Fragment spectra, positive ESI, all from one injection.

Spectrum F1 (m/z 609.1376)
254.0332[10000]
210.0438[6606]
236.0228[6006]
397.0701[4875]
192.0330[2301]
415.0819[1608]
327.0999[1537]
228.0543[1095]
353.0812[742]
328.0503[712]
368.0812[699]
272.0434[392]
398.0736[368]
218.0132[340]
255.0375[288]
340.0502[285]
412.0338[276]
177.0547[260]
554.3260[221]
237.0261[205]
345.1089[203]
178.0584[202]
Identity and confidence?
Unassigned. Observed at 1.3 min.

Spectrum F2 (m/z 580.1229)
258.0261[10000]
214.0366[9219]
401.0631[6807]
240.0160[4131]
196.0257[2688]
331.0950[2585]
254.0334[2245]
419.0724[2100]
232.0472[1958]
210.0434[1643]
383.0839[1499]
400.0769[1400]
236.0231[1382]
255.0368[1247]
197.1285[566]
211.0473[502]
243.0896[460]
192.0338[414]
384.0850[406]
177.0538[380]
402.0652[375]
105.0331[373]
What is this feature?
Unassigned. Observed at 1.3 min.

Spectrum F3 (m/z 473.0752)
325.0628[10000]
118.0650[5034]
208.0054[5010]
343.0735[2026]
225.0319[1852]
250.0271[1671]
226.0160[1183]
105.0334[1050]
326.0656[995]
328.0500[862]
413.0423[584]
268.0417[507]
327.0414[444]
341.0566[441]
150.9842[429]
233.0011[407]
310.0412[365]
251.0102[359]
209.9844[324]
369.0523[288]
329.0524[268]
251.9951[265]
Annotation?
No annotation. Observed at 1.3 min.

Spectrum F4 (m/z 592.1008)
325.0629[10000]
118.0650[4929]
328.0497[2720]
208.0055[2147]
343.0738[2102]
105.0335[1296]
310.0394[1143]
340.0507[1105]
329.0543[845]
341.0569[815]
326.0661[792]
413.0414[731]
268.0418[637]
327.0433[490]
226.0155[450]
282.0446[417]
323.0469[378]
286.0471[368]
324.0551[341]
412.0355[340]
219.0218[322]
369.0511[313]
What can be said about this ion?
Unknown. Observed at 1.3 min.

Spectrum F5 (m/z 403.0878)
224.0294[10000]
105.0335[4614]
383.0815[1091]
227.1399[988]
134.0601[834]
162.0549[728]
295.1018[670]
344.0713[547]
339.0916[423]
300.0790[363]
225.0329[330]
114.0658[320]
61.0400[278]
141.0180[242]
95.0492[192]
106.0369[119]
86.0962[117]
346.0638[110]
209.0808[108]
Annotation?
Unknown. Observed at 1.4 min.

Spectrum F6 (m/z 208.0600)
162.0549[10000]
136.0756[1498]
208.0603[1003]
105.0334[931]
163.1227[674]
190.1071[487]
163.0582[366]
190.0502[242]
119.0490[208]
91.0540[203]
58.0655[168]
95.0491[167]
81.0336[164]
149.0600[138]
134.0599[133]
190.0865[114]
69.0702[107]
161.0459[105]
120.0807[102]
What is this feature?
Ion formula C10H10NO4+; adduct and structure open. Observed at 1.4 min.
Peak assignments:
- m/z 105.0334 C7H5O+
- m/z 136.0756 C8H10NO+
- m/z 162.0549 C9H8NO2+
- m/z 208.0603 C10H10NO4+ (precursor)

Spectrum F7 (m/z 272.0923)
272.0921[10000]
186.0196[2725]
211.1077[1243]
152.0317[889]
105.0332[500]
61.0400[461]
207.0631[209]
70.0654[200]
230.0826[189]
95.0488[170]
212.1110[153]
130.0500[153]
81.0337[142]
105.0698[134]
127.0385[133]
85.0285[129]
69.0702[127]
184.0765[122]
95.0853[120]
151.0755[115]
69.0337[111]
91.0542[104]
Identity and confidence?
C10H19NNaO4S+; most likely C10H19NO4S as [M+Na]+. No structure assigned. Likely class: Carboxylic acids and derivatives. Observed at 1.4 min.
Ranked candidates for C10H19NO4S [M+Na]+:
- 0.38 N-acetylfelinine*, CC(=O)NC(CSC(C)(C)CCO)C(=O)O
- 0.62 other
Peak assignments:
- m/z 69.0337 C4H5O+
- m/z 69.0702 C5H9+
- m/z 70.0654 C4H8N+
- m/z 81.0337 C5H5O+
- m/z 85.0285 C4H5O2+
- m/z 95.0488 C6H7O+
- m/z 95.0853 C7H11+
- m/z 105.0332 C7H5O+
- m/z 105.0698 C8H9+
- m/z 127.0385 C6H7O3+
- m/z 130.0500 C5H8NO3+
- m/z 151.0755 C9H11O2+
- m/z 152.0317 C5H7NNaO3+
- m/z 184.0765 C7H15NNaOS+
- m/z 186.0196 C5H9NNaO3S+
- m/z 230.0826 C8H17NNaO3S+
- m/z 272.0921 C10H19NNaO4S+ (precursor)

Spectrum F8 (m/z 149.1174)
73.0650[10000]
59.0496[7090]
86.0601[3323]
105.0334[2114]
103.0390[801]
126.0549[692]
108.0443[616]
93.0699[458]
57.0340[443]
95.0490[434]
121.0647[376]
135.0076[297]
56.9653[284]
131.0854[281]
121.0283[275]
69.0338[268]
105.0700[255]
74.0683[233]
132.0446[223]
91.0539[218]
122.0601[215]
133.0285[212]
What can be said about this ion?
C7H17O3+; most likely C7H16O3 as [M+H]+. No structure assigned. Likely class: Organooxygen compounds. Observed at 1.4 min.
Peak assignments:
- m/z 57.0340 C3H5O+
- m/z 59.0496 C3H7O+
- m/z 73.0650 C4H9O+

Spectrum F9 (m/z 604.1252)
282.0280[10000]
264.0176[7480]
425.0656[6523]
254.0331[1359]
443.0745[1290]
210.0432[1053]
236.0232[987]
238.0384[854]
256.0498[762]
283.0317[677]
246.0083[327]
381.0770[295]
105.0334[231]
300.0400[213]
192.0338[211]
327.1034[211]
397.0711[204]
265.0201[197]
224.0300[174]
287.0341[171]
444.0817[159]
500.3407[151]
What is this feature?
No confident match or formula. Observed at 1.5 min.

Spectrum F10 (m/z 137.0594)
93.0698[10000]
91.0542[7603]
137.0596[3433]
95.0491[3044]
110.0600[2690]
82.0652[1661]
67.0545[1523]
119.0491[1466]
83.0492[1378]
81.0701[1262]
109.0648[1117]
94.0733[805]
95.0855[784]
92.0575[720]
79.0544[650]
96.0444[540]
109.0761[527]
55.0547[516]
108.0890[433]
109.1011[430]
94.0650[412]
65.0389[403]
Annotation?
Ion formula C8H9O2+; adduct and structure open. Observed at 1.5 min.
Peak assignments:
- m/z 55.0547 C4H7+
- m/z 65.0389 C5H5+
- m/z 67.0545 C5H7+
- m/z 79.0544 C6H7+
- m/z 81.0701 C6H9+
- m/z 83.0492 C5H7O+
- m/z 91.0542 C7H7+
- m/z 93.0698 C7H9+
- m/z 95.0491 C6H7O+
- m/z 109.0648 C7H9O+
- m/z 119.0491 C8H7O+
- m/z 137.0596 C8H9O2+ (precursor)

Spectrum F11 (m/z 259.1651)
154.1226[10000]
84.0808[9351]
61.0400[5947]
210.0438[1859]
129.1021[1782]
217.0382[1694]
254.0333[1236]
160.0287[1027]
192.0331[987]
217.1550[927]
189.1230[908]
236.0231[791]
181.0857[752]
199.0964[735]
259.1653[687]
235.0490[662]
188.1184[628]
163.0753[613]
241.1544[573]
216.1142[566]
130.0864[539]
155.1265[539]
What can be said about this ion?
C12H23N2O4+; most likely C12H22N2O4 as [M+H]+. No structure assigned. Likely class: Carboxylic acids and derivatives. Observed at 1.5 min.
Ranked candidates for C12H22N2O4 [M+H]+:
- 0.12 CCCC(=O)NCCCCC(NC(C)=O)C(=O)O (in silico)
- 0.88 other
Peak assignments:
- m/z 84.0808 C5H10N+
- m/z 129.1021 C6H13N2O+
- m/z 130.0864 C6H12NO2+
- m/z 154.1226 C9H16NO+
- m/z 163.0753 C10H11O2+
- m/z 181.0857 C10H13O3+
- m/z 189.1230 C8H17N2O3+
- m/z 199.0964 C10H15O4+
- m/z 217.1550 C10H21N2O3+
- m/z 241.1544 C12H21N2O3+
- m/z 259.1653 C12H23N2O4+ (precursor)

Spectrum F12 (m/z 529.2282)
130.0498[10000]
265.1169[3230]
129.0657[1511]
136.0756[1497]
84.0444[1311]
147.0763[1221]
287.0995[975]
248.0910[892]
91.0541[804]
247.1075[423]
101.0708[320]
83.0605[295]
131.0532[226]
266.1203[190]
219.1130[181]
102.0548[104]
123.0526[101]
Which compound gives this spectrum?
Ion formula C26H33N4O8+; adduct and structure open. Likely class: Carboxylic acids and derivatives. Observed at 1.5 min.
Ranked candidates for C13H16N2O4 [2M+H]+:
- 0.30 Phenylacetylglutamine, NC(=O)CCC(NC(=O)Cc1ccccc1)C(=O)O
- 0.70 other
Peak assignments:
- m/z 84.0444 C4H6NO+
- m/z 91.0541 C7H7+
- m/z 129.0657 C5H9N2O2+
- m/z 130.0498 C5H8NO3+
- m/z 136.0756 C8H10NO+
- m/z 147.0763 C5H11N2O3+
- m/z 247.1075 C13H15N2O3+
- m/z 248.0910 C13H14NO4+
- m/z 265.1169 C13H17N2O4+

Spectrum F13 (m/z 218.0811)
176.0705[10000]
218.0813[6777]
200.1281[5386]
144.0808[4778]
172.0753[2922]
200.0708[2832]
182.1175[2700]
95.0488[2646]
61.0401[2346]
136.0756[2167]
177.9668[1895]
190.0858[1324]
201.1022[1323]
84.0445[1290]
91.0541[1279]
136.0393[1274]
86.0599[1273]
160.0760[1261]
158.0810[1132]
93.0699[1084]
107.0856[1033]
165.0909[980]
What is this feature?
Ion formula C12H12NO3+; adduct and structure open. Observed at 1.7 min.
Peak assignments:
- m/z 84.0445 C4H6NO+
- m/z 86.0599 C4H8NO+
- m/z 91.0541 C7H7+
- m/z 93.0699 C7H9+
- m/z 95.0488 C6H7O+
- m/z 136.0393 C7H6NO2+
- m/z 136.0756 C8H10NO+
- m/z 144.0808 C10H10N+
- m/z 160.0760 C10H10NO+
- m/z 172.0753 C11H10NO+
- m/z 176.0705 C10H10NO2+
- m/z 190.0858 C11H12NO2+
- m/z 200.0708 C12H10NO2+
- m/z 218.0813 C12H12NO3+ (precursor)

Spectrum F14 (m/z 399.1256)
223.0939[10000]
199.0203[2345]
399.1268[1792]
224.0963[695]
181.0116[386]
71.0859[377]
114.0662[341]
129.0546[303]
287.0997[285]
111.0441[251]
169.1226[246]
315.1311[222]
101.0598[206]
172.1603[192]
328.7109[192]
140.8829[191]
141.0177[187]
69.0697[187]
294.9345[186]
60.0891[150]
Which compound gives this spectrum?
C16H24NaO10+; most likely C16H24O10 as [M+Na]+. No structure assigned. Observed at 1.7 min.
Peak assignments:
- m/z 199.0203 C6H8NaO6+
- m/z 223.0939 C10H16NaO4+
- m/z 399.1268 C16H24NaO10+ (precursor)

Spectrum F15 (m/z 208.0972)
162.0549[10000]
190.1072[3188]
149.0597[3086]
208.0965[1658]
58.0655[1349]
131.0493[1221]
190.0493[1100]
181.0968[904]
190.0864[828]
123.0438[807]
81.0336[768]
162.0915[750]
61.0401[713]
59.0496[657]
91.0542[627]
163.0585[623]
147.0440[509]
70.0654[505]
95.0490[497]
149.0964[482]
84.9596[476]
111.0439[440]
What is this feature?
Ion formula C11H14NO3+; adduct and structure open. Observed at 1.8 min.
Ranked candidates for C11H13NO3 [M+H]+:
- 0.46 N-acetylphenylalanine, CC(=O)NC(Cc1ccccc1)C(=O)O
- 0.54 other
Peak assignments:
- m/z 58.0655 C3H8N+
- m/z 59.0496 C3H7O+
- m/z 70.0654 C4H8N+
- m/z 81.0336 C5H5O+
- m/z 91.0542 C7H7+
- m/z 95.0490 C6H7O+
- m/z 111.0439 C6H7O2+
- m/z 123.0438 C7H7O2+
- m/z 131.0493 C9H7O+
- m/z 147.0440 C9H7O2+
- m/z 149.0597 C9H9O2+
- m/z 149.0964 C10H13O+
- m/z 162.0549 C9H8NO2+
- m/z 162.0915 C10H12NO+
- m/z 190.0864 C11H12NO2+
- m/z 208.0965 C11H14NO3+ (precursor)

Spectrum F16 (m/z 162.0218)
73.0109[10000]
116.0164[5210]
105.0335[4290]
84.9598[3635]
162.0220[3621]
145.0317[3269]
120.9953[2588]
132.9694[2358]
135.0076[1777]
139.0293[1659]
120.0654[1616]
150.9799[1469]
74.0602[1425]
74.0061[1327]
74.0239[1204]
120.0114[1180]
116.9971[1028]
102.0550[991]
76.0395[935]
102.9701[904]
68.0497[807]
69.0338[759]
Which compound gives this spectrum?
Ion formula C5H8NO3S+; adduct and structure open. May be an in-source fragment. Observed at 1.8 min.
Peak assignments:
- m/z 68.0497 C4H6N+
- m/z 69.0338 C4H5O+
- m/z 73.0109 C3H5S+
- m/z 74.0061 C2H4NS+
- m/z 74.0239 C2H4NO2+
- m/z 74.0602 C3H8NO+
- m/z 76.0395 C2H6NO2+
- m/z 102.0550 C4H8NO2+
- m/z 116.0164 C4H6NOS+
- m/z 120.0114 C3H6NO2S+
- m/z 120.9953 C3H5O3S+
- m/z 162.0220 C5H8NO3S+ (precursor)

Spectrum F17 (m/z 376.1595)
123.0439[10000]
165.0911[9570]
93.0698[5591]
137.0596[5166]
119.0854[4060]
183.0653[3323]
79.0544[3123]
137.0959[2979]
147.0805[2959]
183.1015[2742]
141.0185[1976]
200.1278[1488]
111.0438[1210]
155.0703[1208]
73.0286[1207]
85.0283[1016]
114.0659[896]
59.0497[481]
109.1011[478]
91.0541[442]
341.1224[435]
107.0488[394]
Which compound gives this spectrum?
C16H26NO9+; most likely C16H22O9 as [M+NH4]+. No structure assigned. Observed at 1.8 min.
Peak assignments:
- m/z 59.0497 C3H7O+
- m/z 73.0286 C3H5O2+
- m/z 79.0544 C6H7+
- m/z 85.0283 C4H5O2+
- m/z 91.0541 C7H7+
- m/z 93.0698 C7H9+
- m/z 109.1011 C8H13+
- m/z 111.0438 C6H7O2+
- m/z 119.0854 C9H11+
- m/z 123.0439 C7H7O2+
- m/z 137.0596 C8H9O2+
- m/z 137.0959 C9H13O+
- m/z 141.0185 C6H5O4+
- m/z 147.0805 C10H11O+
- m/z 155.0703 C8H11O3+
- m/z 165.0911 C10H13O2+
- m/z 183.0653 C9H11O4+
- m/z 183.1015 C10H15O3+
- m/z 200.1278 C10H18NO3+
- m/z 341.1224 C16H21O8+

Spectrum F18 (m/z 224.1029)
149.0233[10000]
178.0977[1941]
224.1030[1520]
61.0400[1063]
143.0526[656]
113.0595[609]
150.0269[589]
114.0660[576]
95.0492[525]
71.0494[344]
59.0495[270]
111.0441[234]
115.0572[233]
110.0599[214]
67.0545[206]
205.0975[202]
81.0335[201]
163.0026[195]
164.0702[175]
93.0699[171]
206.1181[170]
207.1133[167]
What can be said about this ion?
Best formula C10H13N3O3 as [M+H]+; not identified further. Observed at 2.0 min.
Peak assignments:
- m/z 95.0492 C6H7O+
- m/z 113.0595 C6H9O2+
- m/z 114.0660 C4H8N3O+
- m/z 149.0233 C8H5O3+
- m/z 178.0977 C9H12N3O+
- m/z 224.1030 C10H14N3O3+ (precursor)

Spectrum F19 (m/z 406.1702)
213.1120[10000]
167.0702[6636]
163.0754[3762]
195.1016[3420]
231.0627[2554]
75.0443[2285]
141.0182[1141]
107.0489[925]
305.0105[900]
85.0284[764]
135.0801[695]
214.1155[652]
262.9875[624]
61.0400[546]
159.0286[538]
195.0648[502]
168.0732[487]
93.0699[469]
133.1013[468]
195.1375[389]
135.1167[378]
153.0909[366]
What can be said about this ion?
C17H28NO10+; most likely C17H24O10 as [M+NH4]+. No structure assigned. Observed at 2.0 min.
Peak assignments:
- m/z 75.0443 C3H7O2+
- m/z 85.0284 C4H5O2+
- m/z 93.0699 C7H9+
- m/z 107.0489 C7H7O+
- m/z 133.1013 C10H13+
- m/z 135.0801 C9H11O+
- m/z 141.0182 C6H5O4+
- m/z 159.0286 C6H7O5+
- m/z 163.0754 C10H11O2+
- m/z 167.0702 C9H11O3+
- m/z 195.0648 C10H11O4+
- m/z 195.1016 C11H15O3+
- m/z 213.1120 C11H17O4+

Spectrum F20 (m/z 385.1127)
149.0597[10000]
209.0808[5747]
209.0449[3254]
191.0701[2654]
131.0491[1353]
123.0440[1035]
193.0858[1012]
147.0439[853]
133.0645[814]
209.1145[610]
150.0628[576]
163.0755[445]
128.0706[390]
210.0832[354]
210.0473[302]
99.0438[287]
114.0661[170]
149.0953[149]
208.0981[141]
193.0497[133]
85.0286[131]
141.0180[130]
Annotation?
Ion formula C17H21O10+; adduct and structure open. Observed at 2.0 min.
Peak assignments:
- m/z 123.0440 C7H7O2+
- m/z 131.0491 C9H7O+
- m/z 133.0645 C9H9O+
- m/z 147.0439 C9H7O2+
- m/z 149.0597 C9H9O2+
- m/z 163.0755 C10H11O2+
- m/z 191.0701 C11H11O3+
- m/z 193.0858 C11H13O3+
- m/z 209.0449 C10H9O5+
- m/z 209.0808 C11H13O4+

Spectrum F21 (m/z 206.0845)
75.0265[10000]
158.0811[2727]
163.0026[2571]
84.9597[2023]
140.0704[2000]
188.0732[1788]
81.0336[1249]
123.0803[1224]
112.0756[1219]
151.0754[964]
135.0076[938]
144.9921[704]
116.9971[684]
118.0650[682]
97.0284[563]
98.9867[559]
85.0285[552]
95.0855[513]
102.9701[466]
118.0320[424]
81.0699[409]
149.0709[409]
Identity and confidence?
C8H16NO3S+; most likely C8H15NO3S as [M+H]+. No structure assigned. Observed at 2.0 min.
Peak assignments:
- m/z 75.0265 C3H7S+
- m/z 81.0336 C5H5O+
- m/z 81.0699 C6H9+
- m/z 85.0285 C4H5O2+
- m/z 95.0855 C7H11+
- m/z 97.0284 C5H5O2+
- m/z 112.0756 C6H10NO+
- m/z 118.0320 C4H8NOS+
- m/z 118.0650 C8H8N+
- m/z 123.0803 C8H11O+
- m/z 140.0704 C7H10NO2+
- m/z 158.0811 C7H12NO3+
- m/z 188.0732 C8H14NO2S+

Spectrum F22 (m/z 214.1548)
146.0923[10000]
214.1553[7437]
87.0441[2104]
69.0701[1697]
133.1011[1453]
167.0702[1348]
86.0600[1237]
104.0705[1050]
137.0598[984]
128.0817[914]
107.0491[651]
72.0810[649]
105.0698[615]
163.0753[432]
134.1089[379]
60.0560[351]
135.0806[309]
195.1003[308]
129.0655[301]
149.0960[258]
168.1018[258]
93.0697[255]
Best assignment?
C10H20N3O2+; most likely C10H19N3O2 as [M+H]+. No structure assigned. Observed at 2.1 min.
Ranked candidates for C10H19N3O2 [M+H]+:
- 0.21 CC(C)=CCNC(N)=NCCCC(=O)O
- 0.10 N-(3-carboxypropyl)-N-(3-methyl-2-butenyl) guanidine, CC(C)=CCN(CCCC(=O)O)C(=N)N
- 0.06 CC(C)=CCOC(=O)CCCN=C(N)N (in silico)
- 0.63 other
Peak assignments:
- m/z 69.0701 C5H9+
- m/z 72.0810 C4H10N+
- m/z 86.0600 C4H8NO+
- m/z 87.0441 C4H7O2+
- m/z 104.0705 C4H10NO2+
- m/z 105.0698 C8H9+
- m/z 107.0491 C7H7O+
- m/z 128.0817 C5H10N3O+
- m/z 146.0923 C5H12N3O2+
- m/z 214.1553 C10H20N3O2+ (precursor)

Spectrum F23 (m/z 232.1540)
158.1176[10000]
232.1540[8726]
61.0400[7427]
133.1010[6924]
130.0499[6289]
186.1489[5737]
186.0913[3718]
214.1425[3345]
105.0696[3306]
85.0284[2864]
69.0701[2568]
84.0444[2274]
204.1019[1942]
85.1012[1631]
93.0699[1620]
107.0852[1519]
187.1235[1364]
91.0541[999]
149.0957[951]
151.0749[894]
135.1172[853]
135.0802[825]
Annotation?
Ion formula C11H22NO4+; adduct and structure open. Likely class: Carboxylic acids and derivatives. Observed at 2.1 min.
Peak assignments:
- m/z 69.0701 C5H9+
- m/z 84.0444 C4H6NO+
- m/z 85.0284 C4H5O2+
- m/z 85.1012 C6H13+
- m/z 91.0541 C7H7+
- m/z 93.0699 C7H9+
- m/z 105.0696 C8H9+
- m/z 107.0852 C8H11+
- m/z 130.0499 C5H8NO3+
- m/z 133.1010 C10H13+
- m/z 135.0802 C9H11O+
- m/z 135.1172 C10H15+
- m/z 149.0957 C10H13O+
- m/z 151.0749 C9H11O2+
- m/z 158.1176 C8H16NO2+
- m/z 186.1489 C10H20NO2+
- m/z 232.1540 C11H22NO4+ (precursor)

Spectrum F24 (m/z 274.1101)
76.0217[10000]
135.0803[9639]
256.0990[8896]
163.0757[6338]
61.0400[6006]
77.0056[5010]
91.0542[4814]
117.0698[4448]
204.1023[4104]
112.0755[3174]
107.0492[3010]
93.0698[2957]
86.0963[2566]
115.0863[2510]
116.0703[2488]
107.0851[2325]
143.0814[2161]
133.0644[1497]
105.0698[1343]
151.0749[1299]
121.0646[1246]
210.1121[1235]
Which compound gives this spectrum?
Ion formula probably C12H20NO4S+. Observed at 2.1 min.
Peak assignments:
- m/z 76.0217 C2H6NS+
- m/z 77.0056 C2H5OS+
- m/z 86.0963 C5H12N+
- m/z 91.0542 C7H7+
- m/z 93.0698 C7H9+
- m/z 105.0698 C8H9+
- m/z 107.0492 C7H7O+
- m/z 107.0851 C8H11+
- m/z 112.0755 C6H10NO+
- m/z 116.0703 C5H10NO2+
- m/z 117.0698 C9H9+
- m/z 121.0646 C8H9O+
- m/z 133.0644 C9H9O+
- m/z 135.0803 C9H11O+
- m/z 151.0749 C9H11O2+
- m/z 163.0757 C10H11O2+
- m/z 204.1023 C12H14NO2+
- m/z 210.1121 C11H16NO3+
- m/z 256.0990 C12H18NO3S+

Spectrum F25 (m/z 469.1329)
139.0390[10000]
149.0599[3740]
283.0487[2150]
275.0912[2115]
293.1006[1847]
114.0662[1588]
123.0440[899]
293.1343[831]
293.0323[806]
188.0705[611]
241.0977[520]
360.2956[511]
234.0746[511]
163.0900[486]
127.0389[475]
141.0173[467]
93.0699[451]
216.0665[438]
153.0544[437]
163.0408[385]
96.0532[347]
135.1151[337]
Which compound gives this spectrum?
Ion formula C21H25O12+; adduct and structure open. Likely class: Flavonoids. Observed at 2.1 min.
Peak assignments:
- m/z 93.0699 C7H9+
- m/z 123.0440 C7H7O2+
- m/z 127.0389 C6H7O3+
- m/z 139.0390 C7H7O3+
- m/z 141.0173 C6H5O4+
- m/z 149.0599 C9H9O2+
- m/z 153.0544 C8H9O3+
- m/z 275.0912 C15H15O5+
- m/z 293.1006 C15H17O6+

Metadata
Sample origin: Homo sapiens
MS platform: Q Exactive
Material: urine
Method: C18 RP-UHPLC, positive mode, Q Exactive
Clinical group: type 1 diabetes, overweight
Project: IIN - Seed Urine Data
Tags: Urine, Diabetes, Human
